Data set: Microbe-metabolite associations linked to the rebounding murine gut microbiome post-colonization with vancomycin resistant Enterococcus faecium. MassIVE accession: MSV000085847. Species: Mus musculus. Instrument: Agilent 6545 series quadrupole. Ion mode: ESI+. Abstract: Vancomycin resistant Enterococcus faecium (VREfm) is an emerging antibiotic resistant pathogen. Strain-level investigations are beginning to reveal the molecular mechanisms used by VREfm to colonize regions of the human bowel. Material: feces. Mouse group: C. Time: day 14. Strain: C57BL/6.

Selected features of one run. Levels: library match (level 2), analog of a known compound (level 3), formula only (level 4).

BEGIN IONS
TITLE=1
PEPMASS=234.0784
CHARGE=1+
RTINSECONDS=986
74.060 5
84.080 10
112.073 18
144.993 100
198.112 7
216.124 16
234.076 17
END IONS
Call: Peaks explained: 144.993 C3H6NaO3S+, 112.073 C4H11NNaO+, 84.080 C5H10N+, 74.060 C3H8NO+. Likely formula C7H17NO4S ([M+Na]+, ion C7H17NNaO4S+). Estimated probability 0.93.
Possible structures for C7H17NO4S [M+Na]+ (probability): C[N+](C)(CCO)CCCS(=O)(=O)[O-] (0.50); not listed (0.50)

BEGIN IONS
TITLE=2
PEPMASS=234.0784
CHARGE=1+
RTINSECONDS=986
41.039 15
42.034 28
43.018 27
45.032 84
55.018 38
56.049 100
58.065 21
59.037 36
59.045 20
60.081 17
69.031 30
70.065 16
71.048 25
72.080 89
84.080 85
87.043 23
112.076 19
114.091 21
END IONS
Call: Ion formula C7H17NNaO4S+; adduct and structure open. Another ion of the same compound would help confirm this. Estimated probability 0.96.

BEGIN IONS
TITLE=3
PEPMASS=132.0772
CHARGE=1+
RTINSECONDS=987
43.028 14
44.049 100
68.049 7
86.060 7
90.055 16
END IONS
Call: Assigned ions: 90.055 C3H8NO2+, 44.049 C2H6N+. C4H9N3O2, seen as [M+H]+. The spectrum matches Creatine, CN(CC(=O)O)C(=N)N (MSI level 2).

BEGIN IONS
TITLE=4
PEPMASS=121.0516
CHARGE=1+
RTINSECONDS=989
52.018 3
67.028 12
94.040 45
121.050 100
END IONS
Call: Assigned ions: 94.040 C4H4N3+, 67.028 C3H3N2+, 52.018 C3H2N+. Neutral formula C5H4N4 ([M+H]+); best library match Purine, SMILES c1ncc2nc[nH]c2n1.

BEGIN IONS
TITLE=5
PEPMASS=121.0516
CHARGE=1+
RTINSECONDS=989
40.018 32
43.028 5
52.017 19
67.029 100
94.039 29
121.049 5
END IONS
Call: Neutral losses: CHN (hydrogen cyanide) to 94.039. Neutral formula C5H4N4 ([M+H]+); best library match Purine, SMILES c1ncc2nc[nH]c2n1.

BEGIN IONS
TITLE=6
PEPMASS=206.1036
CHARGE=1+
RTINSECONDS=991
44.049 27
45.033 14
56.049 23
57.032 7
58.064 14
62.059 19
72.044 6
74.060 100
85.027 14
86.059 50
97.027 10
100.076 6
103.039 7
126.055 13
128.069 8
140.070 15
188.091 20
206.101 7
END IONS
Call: Main product ions: 188.091 C8H14NO4+, 86.059 C4H8NO+, 74.060 C3H8NO+, 62.059 C2H8NO+, 56.049 C3H6N+, 44.049 C2H6N+. Ion formula C8H16NO5+; adduct and structure open. Estimated probability 1.00.
Possible structures for C8H17NO6 [M+H-H2O]+ (probability): O=CC(NCCO)C(O)C(O)C(O)CO (in silico) (0.11); O=C(CNCCO)C(O)C(O)C(O)CO (in silico) (0.04); not listed (0.85)

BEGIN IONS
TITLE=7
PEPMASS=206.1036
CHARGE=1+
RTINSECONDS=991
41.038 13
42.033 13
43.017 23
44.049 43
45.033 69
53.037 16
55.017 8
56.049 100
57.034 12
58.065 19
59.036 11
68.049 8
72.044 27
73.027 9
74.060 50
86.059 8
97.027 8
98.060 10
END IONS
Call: Assigned ions: 74.060 C3H8NO+, 72.044 C3H6NO+, 58.065 C3H8N+, 56.049 C3H6N+, 45.033 C2H5O+, 44.049 C2H6N+. Level 3: related to the [M+H]+ ion of Miglitol, OCCN1CC(O)C(O)C(O)C1CO, with -H2 (-2.0157 Da). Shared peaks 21, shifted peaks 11. Formula C8H15NO5, [M+H]+. The scaffold is a hypothesis.

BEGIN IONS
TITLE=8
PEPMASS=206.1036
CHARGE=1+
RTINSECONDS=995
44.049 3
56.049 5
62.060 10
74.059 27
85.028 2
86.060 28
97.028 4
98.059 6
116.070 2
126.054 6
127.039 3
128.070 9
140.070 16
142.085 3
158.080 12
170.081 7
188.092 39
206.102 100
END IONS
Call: Fragments: 188.092 C8H14NO4+, 86.060 C4H8NO+. Ion formula C8H16NO5+; adduct and structure open. Class: Organooxygen compounds. Estimated probability 0.99.

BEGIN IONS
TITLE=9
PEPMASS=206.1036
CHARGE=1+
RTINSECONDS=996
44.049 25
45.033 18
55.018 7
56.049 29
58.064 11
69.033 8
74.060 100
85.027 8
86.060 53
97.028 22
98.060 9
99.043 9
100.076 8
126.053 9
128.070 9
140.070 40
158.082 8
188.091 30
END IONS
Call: Fragments: 188.091 C8H14NO4+, 140.070 C7H10NO2+, 86.060 C4H8NO+, 74.060 C3H8NO+, 56.049 C3H6N+, 44.049 C2H6N+. Ion formula C8H16NO5+; adduct and structure open. Estimated probability 0.99.

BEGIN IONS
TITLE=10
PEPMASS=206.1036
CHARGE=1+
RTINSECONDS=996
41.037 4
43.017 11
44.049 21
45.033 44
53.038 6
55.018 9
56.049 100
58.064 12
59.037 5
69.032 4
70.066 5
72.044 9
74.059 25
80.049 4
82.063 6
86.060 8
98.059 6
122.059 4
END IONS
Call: Fragment formulas: 74.059 C3H8NO+, 56.049 C3H6N+, 45.033 C2H5O+. Ion formula C8H16NO5+; adduct and structure open. Estimated probability 1.00.
Possible structures for C8H17NO6 [M+H-H2O]+ (probability): O=CC(NCCO)C(O)C(O)C(O)CO (in silico) (0.09); O=C(CNCCO)C(O)C(O)C(O)CO (in silico) (0.05); not listed (0.86)

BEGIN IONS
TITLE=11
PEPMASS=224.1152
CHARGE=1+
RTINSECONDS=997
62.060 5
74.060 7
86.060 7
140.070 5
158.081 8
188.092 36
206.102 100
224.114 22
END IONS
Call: Assigned ions: 206.102 C8H16NO5+, 188.092 C8H14NO4+. Likely formula C8H17NO6 ([M+H]+, ion C8H18NO6+). Estimated probability 1.00.
Possible structures for C8H17NO6 [M+H]+ (probability): O=CC(NCCO)C(O)C(O)C(O)CO (in silico) (0.12); 3-(2-hydroxyethylamino)-6-(hydroxymethyl)oxane-2,4,5-triol, OCCNC1C(O)OC(CO)C(O)C1O (0.07); OCCNCC1OC(O)(CO)C(O)C1O (0.04); not listed (0.77)

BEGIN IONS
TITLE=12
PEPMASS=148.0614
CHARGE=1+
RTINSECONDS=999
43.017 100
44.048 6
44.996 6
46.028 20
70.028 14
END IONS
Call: Fragments: 46.028 CH4NO+, 43.017 C2H3O+. Ion formula C5H10NO4+; adduct and structure open. Estimated probability 1.00.

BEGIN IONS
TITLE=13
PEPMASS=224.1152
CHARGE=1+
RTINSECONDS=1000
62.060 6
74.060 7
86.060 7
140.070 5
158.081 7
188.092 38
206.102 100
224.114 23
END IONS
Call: Assigned ions: 206.102 C8H16NO5+, 188.092 C8H14NO4+, 74.060 C3H8NO+. Likely formula C8H17NO6 ([M+H]+, ion C8H18NO6+). Class: Organooxygen compounds. Estimated probability 1.00.
Possible structures for C8H17NO6 [M+H]+ (probability): O=CC(NCCO)C(O)C(O)C(O)CO (in silico) (0.12); 3-(2-hydroxyethylamino)-6-(hydroxymethyl)oxane-2,4,5-triol, OCCNC1C(O)OC(CO)C(O)C1O (0.07); OCCNCC1OC(O)(CO)C(O)C1O (0.04); not listed (0.77)

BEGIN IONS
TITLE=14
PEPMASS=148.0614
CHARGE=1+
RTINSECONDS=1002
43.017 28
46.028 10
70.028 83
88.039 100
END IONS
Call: Peaks explained: 88.039 C3H6NO2+, 70.028 C3H4NO+, 43.017 C2H3O+. Likely formula C5H9NO4 ([M+H]+, ion C5H10NO4+). Estimated probability 0.98.
Possible structures for C5H9NO4 [M+H]+ (probability): 3-Aminopentanedioic acid, NC(CC(=O)O)CC(=O)O (0.21); not listed (0.79)

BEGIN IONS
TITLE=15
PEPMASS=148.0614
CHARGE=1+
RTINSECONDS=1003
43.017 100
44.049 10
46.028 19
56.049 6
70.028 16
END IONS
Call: Main product ions: 70.028 C3H4NO+, 46.028 CH4NO+, 44.049 C2H6N+, 43.017 C2H3O+. Likely formula C5H9NO4 ([M+H]+, ion C5H10NO4+). Estimated probability 0.99.
Possible structures for C5H9NO4 [M+H]+ (probability): 3-Aminopentanedioic acid, NC(CC(=O)O)CC(=O)O (0.21); COC(=O)CC(N)C(=O)O (0.05); not listed (0.74)

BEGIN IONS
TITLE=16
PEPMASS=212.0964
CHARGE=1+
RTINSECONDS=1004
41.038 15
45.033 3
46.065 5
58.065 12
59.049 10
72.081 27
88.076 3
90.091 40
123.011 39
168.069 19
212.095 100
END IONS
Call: Fragment formulas: 123.011 C3H7O3S+, 90.091 C4H12NO+, 72.081 C4H10N+. Ion formula C7H18NO4S+; adduct and structure open. Class: Organic sulfonic acids and derivatives. Estimated probability 1.00.

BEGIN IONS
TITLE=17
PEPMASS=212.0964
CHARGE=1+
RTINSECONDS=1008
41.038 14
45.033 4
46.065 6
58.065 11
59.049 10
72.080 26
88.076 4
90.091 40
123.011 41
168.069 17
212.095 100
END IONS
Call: Assigned ions: 123.011 C3H7O3S+, 90.091 C4H12NO+. Ion formula C7H18NO4S+; adduct and structure open. Estimated probability 1.00.

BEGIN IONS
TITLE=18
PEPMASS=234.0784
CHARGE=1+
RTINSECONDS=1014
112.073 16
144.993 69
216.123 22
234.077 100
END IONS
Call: Fragment formulas: 144.993 C3H6NaO3S+, 112.073 C4H11NNaO+. Likely formula C7H17NO4S ([M+Na]+, ion C7H17NNaO4S+). Estimated probability 0.99.
Possible structures for C7H17NO4S [M+Na]+ (probability): C[N+](C)(CCO)CCCS(=O)(=O)[O-] (0.50); not listed (0.50)

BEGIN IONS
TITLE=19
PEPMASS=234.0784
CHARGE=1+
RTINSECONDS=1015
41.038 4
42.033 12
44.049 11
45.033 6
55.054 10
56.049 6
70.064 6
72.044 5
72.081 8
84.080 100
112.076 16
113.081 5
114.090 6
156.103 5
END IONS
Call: Ion formula C7H17NNaO4S+; adduct and structure open. Another ion of the same compound would help confirm this. Estimated probability 0.96.

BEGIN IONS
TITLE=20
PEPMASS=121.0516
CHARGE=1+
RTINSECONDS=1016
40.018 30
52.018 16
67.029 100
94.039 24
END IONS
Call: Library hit: Purine; C5H4N4; [M+H]+; c1ncc2nc[nH]c2n1.

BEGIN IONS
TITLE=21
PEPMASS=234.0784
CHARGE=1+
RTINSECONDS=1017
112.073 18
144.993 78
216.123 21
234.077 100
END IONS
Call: Peaks explained: 144.993 C3H6NaO3S+, 112.073 C4H11NNaO+. Likely formula C7H17NO4S ([M+Na]+, ion C7H17NNaO4S+). Class: Organic sulfonic acids and derivatives. Estimated probability 0.99.
Possible structures for C7H17NO4S [M+Na]+ (probability): C[N+](C)(CCO)CCCS(=O)(=O)[O-] (0.50); not listed (0.50)

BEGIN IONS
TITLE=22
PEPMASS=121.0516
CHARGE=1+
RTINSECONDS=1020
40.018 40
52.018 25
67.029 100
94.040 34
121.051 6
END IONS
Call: Fragments: 94.040 C4H4N3+, 67.029 C3H3N2+, 52.018 C3H2N+, 40.018 C2H2N+. [M+H]+, C5H4N4, c1ncc2nc[nH]c2n1, Purine [level 2]

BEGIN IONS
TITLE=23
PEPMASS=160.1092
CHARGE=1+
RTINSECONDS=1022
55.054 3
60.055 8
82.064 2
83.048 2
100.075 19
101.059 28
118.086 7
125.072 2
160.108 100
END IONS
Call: Assigned ions: 101.059 C5H9O2+, 100.075 C5H10NO+. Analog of 4-guanidinobutanoic acid (N=C(N)NCCCC(=O)O); mass difference +14.0157, +CH2. 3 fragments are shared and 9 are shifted. So [M+H]+ of C6H13N3O2. Probably one more CH2 (methylated form or homolog); the site is not known. The formula is firmer than the structure.

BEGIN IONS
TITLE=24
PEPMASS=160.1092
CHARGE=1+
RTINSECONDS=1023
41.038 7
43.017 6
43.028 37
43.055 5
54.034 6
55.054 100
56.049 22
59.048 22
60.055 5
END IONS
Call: Assigned ions: 59.048 C3H7O+, 56.049 C3H6N+, 55.054 C4H7+. Likely formula C6H13N3O2 ([M+H]+, ion C6H14N3O2+). Estimated probability 1.00.
Possible structures for C6H13N3O2 [M+H]+ (probability): delta-guanidinovaleric acid, N=C(N)NCCCCC(=O)O (0.29); not listed (0.71)

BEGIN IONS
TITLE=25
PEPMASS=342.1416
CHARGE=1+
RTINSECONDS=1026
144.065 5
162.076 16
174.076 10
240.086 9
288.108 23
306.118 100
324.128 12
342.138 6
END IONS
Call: Fragment formulas: 306.118 C12H20NO8+, 288.108 C12H18NO7+, 162.076 C6H12NO4+. Likely formula C12H23NO10 ([M+H]+, ion C12H24NO10+). Estimated probability 0.96.

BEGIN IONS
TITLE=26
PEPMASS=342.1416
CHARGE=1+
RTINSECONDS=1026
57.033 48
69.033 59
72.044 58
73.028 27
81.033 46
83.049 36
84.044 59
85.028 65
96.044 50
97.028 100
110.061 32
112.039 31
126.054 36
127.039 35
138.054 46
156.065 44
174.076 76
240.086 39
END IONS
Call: Peaks explained: 174.076 C7H12NO4+, 97.028 C5H5O2+, 85.028 C4H5O2+, 84.044 C4H6NO+, 72.044 C3H6NO+, 69.033 C4H5O+. Likely formula C12H23NO10 ([M+H]+, ion C12H24NO10+). Estimated probability 0.98.

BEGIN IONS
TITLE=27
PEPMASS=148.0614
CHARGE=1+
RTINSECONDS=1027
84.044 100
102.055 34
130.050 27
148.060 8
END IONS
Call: Neutral losses: H2O (water) to 130.050, CH2O2 (formic acid (or H2O + CO)) to 102.055. C5H9NO4, seen as [M+H]+. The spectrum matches glutamic acid, NC(CCC(=O)O)C(=O)O (MSI level 2). No standard was run, so an isomer is possible.

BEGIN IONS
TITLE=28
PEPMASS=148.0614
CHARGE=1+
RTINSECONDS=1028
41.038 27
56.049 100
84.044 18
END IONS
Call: Fragment formulas: 56.049 C3H6N+, 41.038 C3H5+. Ion formula C5H10NO4+; adduct and structure open. Estimated probability 1.00.

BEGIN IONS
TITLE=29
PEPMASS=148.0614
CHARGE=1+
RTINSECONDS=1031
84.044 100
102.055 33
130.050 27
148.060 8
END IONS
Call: Neutral losses: CH2O2 (formic acid (or H2O + CO)) to 102.055. Putatively glutamic acid (C5H9NO4, [M+H]+): NC(CCC(=O)O)C(=O)O
